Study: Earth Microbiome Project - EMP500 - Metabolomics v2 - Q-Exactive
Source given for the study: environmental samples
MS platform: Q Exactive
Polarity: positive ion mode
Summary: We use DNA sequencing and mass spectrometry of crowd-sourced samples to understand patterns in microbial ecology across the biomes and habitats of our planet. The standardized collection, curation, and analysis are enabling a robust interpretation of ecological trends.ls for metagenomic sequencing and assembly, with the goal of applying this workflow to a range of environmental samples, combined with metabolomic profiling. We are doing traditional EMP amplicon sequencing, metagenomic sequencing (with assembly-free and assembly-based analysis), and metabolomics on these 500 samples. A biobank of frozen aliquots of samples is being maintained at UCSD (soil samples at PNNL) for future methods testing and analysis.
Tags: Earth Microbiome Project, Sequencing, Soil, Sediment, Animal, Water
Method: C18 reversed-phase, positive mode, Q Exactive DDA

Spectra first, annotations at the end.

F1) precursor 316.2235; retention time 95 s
86.0965 100 C5H12N+
199.1804 34 C11H23N2O+
216.1233 33 C10H18NO4+
70.0656 25 C4H8N+
116.0706 12 C5H10NO2+
176.0915 9 C7H14NO4+
159.0650 9 C7H11O4+
203.1395 9 C9H19N2O3+
72.0810 8 C4H10N+
227.1753 8 C12H23N2O2+ (C3H7NO2 lost)
F2) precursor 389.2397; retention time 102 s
72.0811 100 C4H10N+
86.0965 76 C5H12N+
143.1181 35 C7H15N2O+
171.1129 29 C8H15N2O2+
129.1022 23 C6H13N2O+
219.1340 19 C9H19N2O4+
157.0972 15 C7H13N2O2+
201.1229 12 C9H17N2O3+
270.1806 10 C13H24N3O3+
301.1023 10
F3) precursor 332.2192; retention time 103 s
187.1441 100 C9H19N2O2+
86.0966 25 C5H12N+
215.1394 13 C10H19N2O3+
101.0712 12 C4H9N2O+
74.0604 9 C3H8NO+
142.1228 8 C8H16NO+
143.1175 7 C7H15N2O+
72.0810 5 C4H10N+
197.1470 5
84.0443 5 C4H6NO+
F4) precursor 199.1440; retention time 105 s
72.0811 100 C4H10N+
84.9598 34
86.0965 33 C5H12N+
199.1436 17 C10H19N2O2+ (precursor)
171.1490 10 C9H19N2O+ (CO lost)
102.9704 8
100.0756 6 C5H10NO+ (C5H9NO lost)
120.9807 5
120.0570 5
181.1334 4
F5) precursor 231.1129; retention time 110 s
158.0964 100 C11H12N+ (C2H3NO2 lost)
72.0811 90
188.0705 46 C11H10NO2+ (C2H5N lost)
130.0651 31 C9H8N+
214.0869 24 C13H12NO2+ (NH3 lost)
146.0599 24 C9H8NO+ (C4H7NO lost)
231.1134 15 C13H15N2O2+ (precursor)
168.0812 15 C12H10N+ (CH5NO2 lost)
86.0965 13
70.0655 13
F6) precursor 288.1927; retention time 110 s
143.1179 100 C7H15N2O+
86.0965 31 C5H12N+
75.0555 14 C2H7N2O+
72.0812 11 C4H10N+
171.1130 11 C8H15N2O2+
130.0861 11 C6H12NO2+
129.1021 7 C6H13N2O+
163.9804 5
57.0263 4
97.8821 4
F7) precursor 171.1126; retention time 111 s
86.0965 100 C5H12N+ (C3H3NO2 lost)
143.1180 32 C7H15N2O+ (CO lost)
75.0556 23 C2H7N2O+ (C6H8O lost)
72.0811 14 C4H10N+ (C4H5NO2 lost)
69.0701 8 C5H9+
144.0810 4
89.0710 3
F8) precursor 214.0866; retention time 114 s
168.0807 100 C12H10N+ (CH2O2 lost)
154.0650 39 C11H8N+ (C2H4O2 lost)
214.0859 25 C13H12NO2+ (precursor)
72.0810 16
172.0754 10 C11H10NO+ (C2H2O lost)
196.0753 9 C13H10NO+ (H2O lost)
170.0962 8 C12H12N+ (CO2 lost)
169.0875 7
127.0861 6
87.0998 4
F9) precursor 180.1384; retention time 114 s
120.0808 100 C8H10N+ (C3H8O lost)
135.0804 100 C9H11O+ (C2H7N lost)
180.1384 15 C11H18NO+ (precursor)
121.0650 8 C8H9O+ (C3H9N lost)
105.0699 5 C8H9+ (C3H9NO lost)
F10) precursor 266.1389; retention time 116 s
220.1336 100 C13H18NO2+ (CH2O2 lost)
72.0811 57 C4H10N+
266.1377 28 C14H20NO4+ (precursor)
121.0842 23
120.0811 19 C8H10N+
130.0862 17 C6H12NO2+
73.0844 15
202.1225 15 C13H16NO+ (CH2O2 + H2O lost)
177.0566 13
134.0602 13 C8H8NO+
F11) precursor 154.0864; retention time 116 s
108.0808 100 C7H10N+ (CH2O2 lost)
154.0862 62 C8H12NO2+ (precursor)
126.0913 23 C7H12NO+ (CO lost)
136.0757 21 C8H10NO+ (H2O lost)
91.0543 12 C7H7+ (CH5NO2 lost)
113.9639 10
72.9374 7
81.0701 7 C6H9+ (C2H3NO2 lost)
131.9743 6
F12) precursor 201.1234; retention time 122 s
86.0965 100 C5H12N+
173.1286 40 C8H17N2O2+ (CO lost)
156.1021 27 C8H14NO2+ (CH3NO lost)
141.1022 20 C7H13N2O+ (C2H4O2 lost)
201.1239 19 C9H17N2O3+ (precursor)
72.0811 16 C4H10N+
88.0394 13 C3H6NO2+
128.1071 12 C7H14NO+ (C2H3NO2 lost)
60.0449 12 C2H6NO+
87.0555 12 C3H7N2O+
F13) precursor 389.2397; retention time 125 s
86.0965 100 C5H12N+
72.0810 48 C4H10N+
143.1180 19 C7H15N2O+
215.1389 13 C10H19N2O3+
157.0975 10 C7H13N2O2+
132.1016 10 C6H14NO2+
273.0973 9
171.1128 9 C8H15N2O2+
173.1281 9 C8H17N2O2+
233.1489 8 C10H21N2O4+
F14) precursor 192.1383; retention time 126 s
192.1382 100 C12H18NO+ (precursor)
105.0699 74 C8H9+ (C4H9NO lost)
58.0656 23 C3H8N+
145.0524 12
133.0645 5 C9H9O+ (C3H9N lost)
123.0679 4
146.0598 4
134.0963 4 C9H12N+ (C3H6O lost)
117.0571 4
148.1122 4 C10H14N+ (C2H4O lost)
F15) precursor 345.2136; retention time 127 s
86.0965 100 C5H12N+
72.0811 70 C4H10N+
186.1235 66 C8H16N3O2+
200.1391 29 C9H18N3O2+
141.1019 19 C7H13N2O+
189.1230 18 C8H17N2O3+
228.1347 17 C10H18N3O3+
214.1172 16
132.1015 15 C6H14NO2+
169.0969 13 C8H13N2O2+
F16) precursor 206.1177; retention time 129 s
70.0654 100 C4H8N+
206.1176 29 C12H16NO2+ (precursor)
105.0698 11 C8H9+
191.0396 6
146.0600 3
F17) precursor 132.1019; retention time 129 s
86.0965 100 C5H12N+ (CH2O2 lost)
72.9375 19
113.9637 12
90.9477 12
132.1019 7 C6H14NO2+ (precursor)
73.0287 3
69.0702 3
108.9583 3
F18) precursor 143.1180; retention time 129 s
86.0965 100 C5H12N+ (C2H3NO lost)
72.0811 67 C4H10N+ (C3H5NO lost)
117.0699 32
75.0557 14 C2H7N2O+ (C5H8 lost)
69.0703 11 C5H9+ (C2H6N2O lost)
120.0233 7
128.0624 7
143.1174 6 C7H15N2O+ (precursor)
55.0547 5 C4H7+ (C3H8N2O lost)
107.1147 3
F19) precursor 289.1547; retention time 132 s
289.1545 100 C16H21N2O3+ (precursor)
110.0964 95 C7H12N+
72.0810 41 C4H10N+
200.1070 40 C13H14NO+ (C3H7NO2 lost)
86.0966 35 C5H12N+
271.1442 22 C16H19N2O2+ (H2O lost)
87.0998 20
227.1186 16 C14H15N2O+ (C2H6O2 lost)
73.0844 14
129.1023 13 C6H13N2O+
F20) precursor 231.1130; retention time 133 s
158.0964 100 C11H12N+ (C2H3NO2 lost)
72.0811 85
214.0863 48 C13H12NO2+ (NH3 lost)
188.0704 35 C11H10NO2+ (C2H5N lost)
86.0965 34
231.1136 30 C13H15N2O2+ (precursor)
146.0599 24 C9H8NO+ (C4H7NO lost)
130.0653 24 C9H8N+
168.0807 21 C12H10N+ (CH5NO2 lost)
144.0808 19 C10H10N+ (C3H5NO2 lost)

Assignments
F1 (316.2235): Likely formula C15H29N3O4 ([M+H]+, ion C15H30N3O4+). Likely class: Polypeptides.
Possible structures for C15H29N3O4 [M+H]+ (probability): Ile-Ile-Ala, CCC(C)C(N)C(=O)NC(C(=O)NC(C)C(=O)O)C(C)CC, p=0.08; Leu-Leu-Ala, CC(C)CC(N)C(=O)NC(CC(C)C)C(=O)NC(C)C(=O)O, p=0.06; Ile-Leu-Ala, CCC(C)C(N)C(=O)NC(CC(C)C)C(=O)NC(C)C(=O)O, p=0.06; Leu-Ile-Ala, CCC(C)C(NC(=O)C(N)CC(C)C)C(=O)NC(C)C(=O)O, p=0.05; not listed, p=0.75
F2 (389.2397): Likely formula C17H32N4O6 ([M+H]+, ion C17H33N4O6+). Likely class: Polypeptides.
Possible structures for C17H32N4O6 [M+H]+ (probability): CCC(C)C(NC(=O)CN)C(=O)NC(C(=O)NC(C(=O)O)C(C)O)C(C)C (in silico), p=0.13; not listed, p=0.87
F3 (332.2192): Likely formula C15H29N3O5 ([M+H]+, ion C15H30N3O5+). Likely class: Carboxylic acids and derivatives.
Possible structures for C15H29N3O5 [M+H]+ (probability): Thr-Leu-Val, CC(C)CC(NC(=O)C(N)C(C)O)C(=O)NC(C(=O)O)C(C)C, p=0.16; Thr-Ile-Val, CCC(C)C(NC(=O)C(N)C(C)O)C(=O)NC(C(=O)O)C(C)C, p=0.11; not listed, p=0.73
F4 (199.1440): Composition C10H19N2O2+; not identified further.
Possible structures (probability): 3,6-Diisopropylpiperazine-2,5-dione, CC(C)C1NC(=O)C(C(C)C)NC1=O as [M+H]+, p=0.21; Valylvaline, CC(C)C(N)C(=O)NC(C(=O)O)C(C)C as [M+H-H2O]+, p=0.06; 3-propan-2-yl-6-propylpiperazine-2,5-dione, CCCC1NC(=O)C(C(C)C)NC1=O as [M+H]+, p=0.04; not listed, p=0.69
F5 (231.1129): Level 3: C13H14N2O2 | [M+H]+ | Tetrahydroharman-3-carboxylic acid or isomer | CC1NC(C(=O)O)Cc2c1[nH]c1ccccc21. Belongs to Alkaloids and derivatives / Harmala alkaloids.
F6 (288.1927): Likely formula C13H25N3O4 ([M+H]+, ion C13H26N3O4+).
Possible structures for C13H25N3O4 [M+H]+ (probability): Gly-Ile-Val, CCC(C)C(NC(=O)CN)C(=O)NC(C(=O)O)C(C)C, p=0.23; Gly-Leu-Val, CC(C)CC(NC(=O)CN)C(=O)NC(C(=O)O)C(C)C, p=0.07; not listed, p=0.70
F7 (171.1126): Composition C8H15N2O2+; not identified further. Likely class: Carboxylic acids and derivatives.
Possible structures (probability): Gly-Ile, CCC(C)C(NC(=O)CN)C(=O)O as [M+H-H2O]+, p=0.30; CCC(C)C1NC(=O)CNC1=O as [M+H]+, p=0.07; Gly-Leu, CC(C)CC(NC(=O)CN)C(=O)O as [M+H-H2O]+, p=0.03; not listed, p=0.60
F8 (214.0866): Composition C13H12NO2+; not identified further.
F9 (180.1384): Composition C11H18NO+; not identified further.
F10 (266.1389): Composition C14H20NO4+; not identified further.
F11 (154.0864): Composition C8H12NO2+; not identified further.
F12 (201.1234): Composition C9H17N2O3+; not identified further. Likely class: Carboxylic acids and derivatives. Possibly formed in the source.
F13 (389.2397): Likely formula C17H32N4O6 ([M+H]+, ion C17H33N4O6+). Likely class: Polypeptides.
F14 (192.1383): Likely formula C12H17NO ([M+H]+, ion C12H18NO+).
Possible structures (probability): Phendimetrazine, CC1C(c2ccccc2)OCCN1C as [M+H]+, p=0.05; trimethyl-(2-oxo-1-phenylpropyl)azanium, CC(=O)C(c1ccccc1)[N+](C)(C)C as [M]+, p=0.05; not listed, p=0.90
F15 (345.2136): Likely formula C15H28N4O5 ([M+H]+, ion C15H29N4O5+).
Possible structures for C15H28N4O5 [M+H]+ (probability): Asn-Val-Ile, CCC(C)C(NC(=O)C(NC(=O)C(N)CC(N)=O)C(C)C)C(=O)O, p=0.11; Asn-Val-Leu, CC(C)CC(NC(=O)C(NC(=O)C(N)CC(N)=O)C(C)C)C(=O)O, p=0.05; not listed, p=0.84
F16 (206.1177): Composition C12H16NO2+; not identified further. Possibly formed in the source.
F17 (132.1019): Composition C6H14NO2+; not identified further. Likely class: Carboxylic acids and derivatives. Possibly formed in the source.
F18 (143.1180): Composition C7H15N2O+; not identified further. Likely class: Carboxylic acids and derivatives.
F19 (289.1547): Composition C16H21N2O3+; not identified further.
F20 (231.1130): C13H14N2O2, [M+H]+: Tetrahydroharman-3-carboxylic acid or an isomer (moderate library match). CC1NC(C(=O)O)Cc2c1[nH]c1ccccc21. Compound class: Harmala alkaloids.
